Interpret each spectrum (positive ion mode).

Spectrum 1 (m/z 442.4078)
149.1327 <0.07> / 177.1640 <0.34> C13H21+ / 178.1666 <0.07> / 189.1636 <0.16> C14H21+ / 191.1804 <0.17> / 195.1752 <0.11> C13H23O+ / 203.1806 <0.18> / 217.1947 <0.08> C16H25+ / 407.3678 <0.67> C30H47+ loss of H2O + NH3 / 408.3718 <0.25> / 409.3809 <0.14> / 425.3784 <1.00> C30H49O+ loss of NH3 / 426.3819 <0.38> / 427.3896 <0.09>
Call: Composition C30H52NO+; not identified further. This ion alone may not settle the call. Elutes at 16.7 min.

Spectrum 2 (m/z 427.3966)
109.1003 <0.37> C8H13+ / 123.1181 <0.30> / 139.1113 <0.28> C9H15O+ / 149.1332 <0.50> / 163.1485 <0.43> / 191.1790 <0.62> C14H23+ / 205.1945 <0.40> C15H25+ / 219.2117 <0.47> C16H27+ / 343.3369 <0.43> C25H43+ loss of C5H8O / 393.4098 <0.56> / 409.3824 <0.86> C30H49+ loss of H2O / 410.3867 <0.32> / 425.3821 <0.45> / 427.3924 <1.00> C30H51O+ precursor
Call: Composition C30H51O+; not identified further. Elutes at 16.8 min.
Chance of each structure for C30H50O [M+H]+: cycloartenol, CC(C)=CCCC(C)C1CCC2(C)C3CCC4C(C)(C)C(O)CCC45CC35CCC12C (0.20); 3-Epilupeol, C=C(C)C1CCC2(C)CCC3(C)C(CCC4C5(C)CCC(O)C(C)(C)C5CCC43C)C12 (0.06); something else (0.74)

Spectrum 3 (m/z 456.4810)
95.0869 <0.03> / 97.1011 <0.08> C7H13+ / 109.1016 <0.04> C8H13+ / 111.1175 <0.06> C8H15+ / 125.1319 <0.04> / 189.0911 <0.03> / 403.4307 <0.08> C29H55+ loss of 2 H2O + NH3 / 405.4450 <0.04> / 421.4412 <1.00> C29H57O+ loss of H2O + NH3 / 422.4437 <0.32> / 423.4478 <0.04> / 437.4369 <0.14> / 438.4375 <0.05> / 439.4424 <0.04>
Call: C29H62NO2+; most likely C29H58O2 as [M+NH4]+. No structure assigned. Class: Fatty Acyls. Elutes at 17.5 min.

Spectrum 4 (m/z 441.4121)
95.0858 <0.18> C7H11+ / 109.1007 <0.24> C8H13+ / 123.1161 <0.21> / 149.1309 <0.34> / 163.1478 <0.39> / 177.1638 <0.23> C13H21+ / 191.1789 <0.78> C14H23+ / 205.1959 <0.23> C15H25+ / 219.2095 <0.41> / 231.2102 <0.16> C17H27+ / 233.2248 <0.18> / 423.3947 <0.50> / 424.4023 <0.15> / 441.4083 <1.00> C31H53O+ precursor
Call: C31H53O+; most likely C31H52O as [M+H]+. No structure assigned. Class: Prenol lipids. Elutes at 18.0 min.

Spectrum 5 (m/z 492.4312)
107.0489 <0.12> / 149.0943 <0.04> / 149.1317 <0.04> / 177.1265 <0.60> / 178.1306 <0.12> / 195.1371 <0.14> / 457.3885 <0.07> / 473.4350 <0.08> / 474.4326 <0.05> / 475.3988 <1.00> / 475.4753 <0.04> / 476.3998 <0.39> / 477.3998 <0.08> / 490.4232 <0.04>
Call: Not annotated. Elutes at 17.9 min.

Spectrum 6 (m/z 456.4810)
109.1011 <0.23> C8H13+ / 127.1114 <0.33> C8H15O+ / 149.1325 <0.25> / 163.1478 <0.25> / 191.1790 <1.00> C14H23+ / 239.2373 <0.44> C16H31O+ / 421.4393 <0.88> C29H57O+ loss of H2O + NH3 / 422.4424 <0.29> / 423.3968 <0.58> / 437.4326 <0.82> / 437.4668 <0.41> / 438.4398 <0.35> / 439.4507 <0.33> C29H59O2+ loss of NH3 / 441.4084 <0.44>
Call: C29H62NO2+; most likely C29H58O2 as [M+NH4]+. No structure assigned. Elutes at 18.0 min.

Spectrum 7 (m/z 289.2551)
107.0847 <0.11> C8H11+ / 109.1008 <0.15> C8H13+ / 119.0858 <0.12> C9H11+ / 121.1014 <0.27> / 123.1160 <0.13> / 135.1163 <0.20> / 147.1162 <0.16> / 149.1308 <0.18> / 161.1312 <0.14> / 175.1492 <0.12> / 177.1634 <0.43> C13H21+ / 271.2431 <1.00> C20H31+ loss of H2O / 272.2459 <0.15> / 289.2515 <0.71> C20H33O+ precursor
Call: Composition C20H33O+; not identified further. Elutes at 15.8 min.

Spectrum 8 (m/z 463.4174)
85.1027 <0.14> / 93.0702 <0.27> C7H9+ / 95.0861 <0.11> C7H11+ / 107.0840 <0.11> / 111.0429 <0.10> / 121.1017 <1.00> / 149.0241 <0.11> / 149.0959 <0.64> C10H13O+ / 151.1122 <0.24> C10H15O+ / 167.1072 <0.87> C10H15O2+ / 168.1115 <0.15> / 177.1280 <0.11> C12H17O+ / 445.4033 <0.45> C30H53O2+ loss of H2O / 446.4093 <0.19>
Call: Ion C30H55O3+; neutral C30H54O3, RDBE 4; structure open. Elutes at 16.6 min.

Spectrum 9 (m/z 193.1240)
79.0568 <0.09> / 91.0556 <0.20> / 93.0705 <0.24> C7H9+ / 95.0868 <0.25> / 105.0702 <0.47> C8H9+ loss of C4H8O2 / 107.0866 <0.49> / 109.1014 <0.12> C8H13+ loss of C4H4O2 / 119.0856 <0.21> C9H11+ loss of C3H6O2 / 133.0655 <0.57> C9H9O+ loss of C3H8O / 133.1015 <0.16> C10H13+ loss of C2H4O2 / 134.0694 <0.09> / 147.1172 <1.00> / 175.1125 <0.58> C12H15O+ loss of H2O / 193.1222 <0.40> C12H17O2+ precursor
Call: Composition C12H17O2+; not identified further. Elutes at 17.3 min.

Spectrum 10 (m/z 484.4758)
83.0869 <0.06> / 97.1019 <0.10> C7H13+ / 111.1168 <0.10> C8H15+ / 125.1334 <0.06> C9H17+ / 139.1487 <0.04> C10H19+ / 153.1640 <0.03> / 181.1949 <0.03> / 431.4254 <0.18> C30H55O+ loss of 2 H2O + NH3 / 432.4283 <0.06> / 449.4352 <0.32> C30H57O2+ loss of H2O + NH3 / 450.4400 <0.13> / 467.4458 <1.00> C30H59O3+ loss of NH3 / 468.4510 <0.32> / 469.4542 <0.06>
Call: C30H62NO3+; most likely C30H58O3 as [M+NH4]+. No structure assigned. Elutes at 17.0 min.

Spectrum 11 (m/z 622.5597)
109.1009 <0.12> C8H13+ / 123.1174 <0.15> / 161.0961 <0.23> C11H13O+ / 163.1493 <0.12> / 175.1110 <0.11> C12H15O+ / 177.0547 <0.13> / 189.0918 <0.16> C12H13O2+ / 191.1801 <0.52> C14H23+ / 203.1802 <0.18> / 205.1960 <0.32> C15H25+ / 217.1946 <0.20> C16H25+ / 219.2112 <0.22> C16H27+ / 409.3836 <1.00> C30H49+ / 410.3873 <0.29>
Call: C42H72NO2+; most likely C42H68O2 as [M+NH4]+. No structure assigned. Class: Prenol lipids. Elutes at 17.0 min.

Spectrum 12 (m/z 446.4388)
81.0703 <0.37> C6H9+ / 85.0657 <0.64> C5H9O+ / 95.0855 <0.71> C7H11+ / 109.1013 <0.78> C8H13+ / 121.1018 <0.39> / 123.1173 <0.67> / 135.1171 <0.46> / 137.1327 <1.00> C10H17+ / 149.1329 <0.70> / 163.1484 <0.73> / 177.1642 <0.59> C13H21+ / 191.1798 <0.72> C14H23+ / 409.3822 <0.35> / 429.4104 <0.58> C30H53O+ loss of NH3
Call: C30H56NO+; most likely C30H52O as [M+NH4]+. No structure assigned. Elutes at 16.6 min.

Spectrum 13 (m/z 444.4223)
81.0700 <0.46> C6H9+ / 95.0861 <0.61> C7H11+ / 109.1006 <0.79> C8H13+ / 123.1173 <0.58> / 135.1174 <0.32> / 137.1341 <0.50> / 149.1331 <0.46> / 151.1120 <1.00> C10H15O+ / 163.1483 <0.43> / 169.1225 <0.56> / 177.1642 <0.35> C13H21+ / 203.1805 <0.57> / 259.2440 <0.54> / 409.3813 <0.55> C30H49+ loss of H2O + NH3
Call: Composition C30H54NO+; not identified further. Elutes at 15.8 min.

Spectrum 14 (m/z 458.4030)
109.1012 <0.35> C8H13+ / 121.1010 <0.35> / 123.1167 <0.25> / 135.1173 <0.22> / 149.1326 <0.67> / 163.1479 <0.43> / 169.1228 <0.52> C10H17O2+ / 177.1645 <0.27> C13H21+ / 191.1792 <0.24> C14H23+ / 203.1797 <0.36> / 217.1960 <0.43> C16H25+ / 273.2573 <1.00> C20H33+ / 274.2612 <0.23> / 421.4384 <0.30>
Call: C30H52NO2+; most likely C30H48O2 as [M+NH4]+. No structure assigned. Elutes at 17.6 min.

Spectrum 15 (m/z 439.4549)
83.0864 <0.06> C6H11+ / 95.0864 <0.12> C7H11+ / 97.1014 <0.09> C7H13+ / 109.1008 <0.07> C8H13+ / 111.1168 <0.08> C8H15+ / 123.1166 <0.06> / 125.1326 <0.05> C9H17+ / 137.1325 <0.05> C10H17+ / 183.1738 <0.11> C12H23O+ / 403.4291 <0.12> C29H55+ loss of 2 H2O / 421.4400 <1.00> C29H57O+ loss of H2O / 421.4903 <0.06> / 422.4438 <0.35> / 425.3771 <0.10>
Call: C29H59O2+; most likely C29H58O2 as [M+H]+. No structure assigned. Class: Fatty Acyls. Elutes at 17.4 min.

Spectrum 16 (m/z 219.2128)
81.0728 <0.07> / 83.0851 <0.05> C6H11+ / 95.0857 <0.22> C7H11+ / 107.0853 <0.06> C8H11+ / 109.1019 <0.31> C8H13+ / 110.1047 <0.04> / 111.1189 <0.09> / 121.0990 <0.07> / 123.1172 <0.57> / 135.1175 <0.16> / 149.1330 <0.33> / 163.1476 <0.30> / 177.1628 <0.04> C13H21+ loss of C3H6 / 219.2095 <1.00> C16H27+ precursor
Call: Composition C16H27+; not identified further. Elutes at 16.4 min.

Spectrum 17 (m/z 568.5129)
81.0703 <0.72> C6H9+ / 95.0854 <0.89> C7H11+ / 107.0853 <0.48> C8H11+ / 109.1014 <0.66> C8H13+ / 121.1008 <0.83> / 123.1163 <0.56> / 133.1014 <0.46> C10H13+ / 135.1168 <0.58> / 137.1334 <0.52> C10H17+ / 147.1167 <0.68> / 149.1327 <1.00> / 163.1484 <0.71> / 175.1479 <0.45> C13H19+ / 191.1788 <0.41> C14H23+
Call: C38H66NO2+; most likely C38H62O2 as [M+NH4]+. No structure assigned. Elutes at 18.0 min.

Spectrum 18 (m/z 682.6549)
95.0860 <0.05> C7H11+ / 109.1021 <0.04> C8H13+ / 137.1313 <0.07> / 173.0954 <0.05> C12H13O+ / 177.1638 <0.11> C13H21+ / 191.1800 <0.07> C14H23+ / 203.1785 <0.04> / 205.1957 <0.07> C15H25+ / 231.2102 <0.13> C17H27+ / 259.2414 <0.10> C19H31+ / 271.2415 <0.04> / 409.3821 <1.00> C30H49+ / 410.3853 <0.32> / 411.3882 <0.04>
Call: C46H84NO2+; most likely C46H80O2 as [M+NH4]+. No structure assigned. Elutes at 18.0 min.

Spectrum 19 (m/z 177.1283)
81.9072 <0.09> / 93.0687 <0.08> / 95.0894 <0.12> / 98.0626 <0.09> / 107.0500 <1.00> C7H7O+ loss of C5H10 / 107.0859 <0.10> C8H11+ loss of C4H6O / 109.1013 <0.22> C8H13+ loss of C4H4O / 121.1018 <0.09> / 135.1160 <0.11> / 145.0278 <0.57> / 146.0383 <0.09> / 149.0954 <0.13> C10H13O+ loss of C2H4 / 149.1282 <0.35> / 177.1286 <0.95> C12H17O+ precursor
Call: Composition C12H17O+; not identified further. May be an in-source fragment. Elutes at 16.6 min.

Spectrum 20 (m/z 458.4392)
95.0855 <0.22> C7H11+ / 109.1007 <0.27> C8H13+ / 123.1160 <0.19> / 149.1312 <0.51> / 163.1474 <0.47> / 177.1622 <0.20> / 189.1640 <0.21> C14H21+ / 191.1787 <1.00> C14H23+ / 203.1786 <0.24> / 205.1933 <0.29> / 219.2087 <0.21> / 423.3967 <0.70> C31H51+ loss of H2O + NH3 / 424.3990 <0.27> / 441.4064 <0.40>
Call: Composition C31H56NO+; not identified further. Elutes at 18.0 min.

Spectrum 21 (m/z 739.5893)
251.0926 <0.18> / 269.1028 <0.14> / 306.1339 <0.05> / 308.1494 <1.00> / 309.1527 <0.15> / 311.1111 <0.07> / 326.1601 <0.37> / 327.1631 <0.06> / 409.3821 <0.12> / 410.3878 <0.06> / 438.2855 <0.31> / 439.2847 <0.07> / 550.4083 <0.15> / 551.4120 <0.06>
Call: No confident match or formula. Elutes at 17.3 min.

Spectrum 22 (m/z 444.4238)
95.0854 <0.18> C7H11+ / 109.1005 <0.22> C8H13+ / 123.1171 <0.18> / 135.1167 <0.22> / 137.1322 <0.21> C10H17+ / 149.1313 <0.25> / 161.1326 <0.15> C12H17+ / 163.1479 <0.20> / 189.1635 <0.18> C14H21+ / 191.1791 <0.58> C14H23+ / 229.1944 <0.16> C17H25+ / 409.3820 <1.00> C30H49+ loss of H2O + NH3 / 410.3849 <0.34> / 427.3934 <0.39> C30H51O+ loss of NH3
Call: C30H54NO+; most likely C30H50O as [M+NH4]+. No structure assigned. Elutes at 17.8 min.

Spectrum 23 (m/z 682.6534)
137.1329 <0.06> C10H17+ / 175.1132 <0.08> / 177.0604 <0.05> / 177.1644 <0.08> C13H21+ / 191.1810 <0.08> / 203.1790 <0.06> / 205.1951 <0.08> C15H25+ / 219.2108 <0.06> C16H27+ / 231.2106 <0.12> C17H27+ / 259.2420 <0.08> C19H31+ / 295.1184 <0.07> / 313.1273 <0.08> / 409.3829 <1.00> C30H49+ / 410.3850 <0.33>
Call: C46H84NO2+; most likely C46H80O2 as [M+NH4]+. No structure assigned. Elutes at 16.9 min.

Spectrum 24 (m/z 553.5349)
85.1027 <0.07> / 88.0758 <1.00> C4H10NO+ / 97.0990 <0.11> / 107.0474 <0.06> / 111.1148 <0.09> / 133.0644 <0.08> C9H9O+ / 153.1661 <0.06> / 175.1115 <0.21> C12H15O+ / 177.1268 <0.07> C12H17O+ / 239.2366 <0.09> C16H31O+ / 257.2477 <0.14> C16H33O2+ / 459.4490 <0.09> / 477.4635 <0.21> / 495.4746 <0.41> C32H63O3+ loss of C2H6N2
Call: Composition C34H69N2O3+; not identified further. This ion alone may not settle the call. Elutes at 18.2 min.

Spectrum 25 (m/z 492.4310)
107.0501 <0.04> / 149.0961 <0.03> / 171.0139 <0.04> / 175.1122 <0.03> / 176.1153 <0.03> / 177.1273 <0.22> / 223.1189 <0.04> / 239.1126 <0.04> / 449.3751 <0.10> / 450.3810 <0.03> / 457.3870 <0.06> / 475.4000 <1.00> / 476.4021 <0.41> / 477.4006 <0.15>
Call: Unknown. Elutes at 17.4 min.

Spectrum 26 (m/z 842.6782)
261.2220 <0.02> / 306.2747 <0.02> / 662.6051 <0.19> C42H80NO4+ / 663.6063 <0.08> / 664.6132 <0.02> / 680.6166 <1.00> C42H82NO5+ / 681.6211 <0.46> / 682.6241 <0.10> / 842.6705 <0.08> C48H92NO10+ precursor
Call: Composition C48H92NO10+; not identified further. Elutes at 16.3 min.

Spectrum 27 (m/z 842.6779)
109.1008 <0.03> / 147.0438 <0.42> C9H7O2+ / 148.0482 <0.04> / 165.0546 <0.05> C9H9O3+ / 219.1743 <0.05> C15H23O+ / 280.2606 <0.04> / 409.3822 <0.05> C30H49+ / 419.2797 <0.23> C25H39O5+ / 420.2795 <0.03> / 662.6088 <0.10> C42H80NO4+ / 663.6067 <0.04> C46H79O2+ / 680.6188 <1.00> C42H82NO5+ / 681.6221 <0.44> / 682.6257 <0.09>
Call: Composition C48H92NO10+; not identified further. Elutes at 17.6 min.

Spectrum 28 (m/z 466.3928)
83.0504 <0.06> / 93.0705 <0.23> C7H9+ / 107.0850 <0.13> C8H11+ / 121.1008 <0.23> / 131.0857 <0.06> C10H11+ / 145.1006 <0.22> C11H13+ / 149.0965 <1.00> C10H13O+ / 150.0987 <0.14> / 191.1057 <0.12> C12H15O2+ / 415.3607 <0.08> / 416.3648 <0.06> / 449.3642 <0.62> C28H49O4+ loss of NH3 / 449.4727 <0.14> / 450.3647 <0.20>
Call: Composition C28H52NO4+; not identified further. Elutes at 15.8 min.

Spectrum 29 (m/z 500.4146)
109.1011 <0.46> C8H13+ / 121.1006 <0.59> / 123.1149 <0.30> / 135.1154 <0.28> / 149.0962 <0.28> C10H13O+ / 149.1328 <0.64> / 163.1498 <0.33> / 177.1283 <0.33> C12H17O+ / 177.1636 <0.34> C13H21+ / 193.1223 <0.52> C12H17O2+ / 203.1797 <0.44> / 217.1961 <0.28> C16H25+ / 273.2577 <1.00> C20H33+ / 498.3853 <0.58>
Call: Composition C32H54NO3+; not identified further. Class: Prenol lipids. Elutes at 16.5 min.

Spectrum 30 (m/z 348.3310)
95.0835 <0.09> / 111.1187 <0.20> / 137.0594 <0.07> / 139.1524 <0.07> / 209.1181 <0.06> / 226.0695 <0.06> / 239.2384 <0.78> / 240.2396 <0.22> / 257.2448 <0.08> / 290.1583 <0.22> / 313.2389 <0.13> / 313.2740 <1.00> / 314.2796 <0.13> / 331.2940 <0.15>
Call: Unknown. Elutes at 17.4 min.

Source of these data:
Species: Euphorbia hyssopifolia
Mass spectrometer: Maxis II q-TOF
Preparation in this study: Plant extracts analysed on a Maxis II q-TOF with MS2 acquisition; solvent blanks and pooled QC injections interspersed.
Material: stem
Dataset: Various plant parts
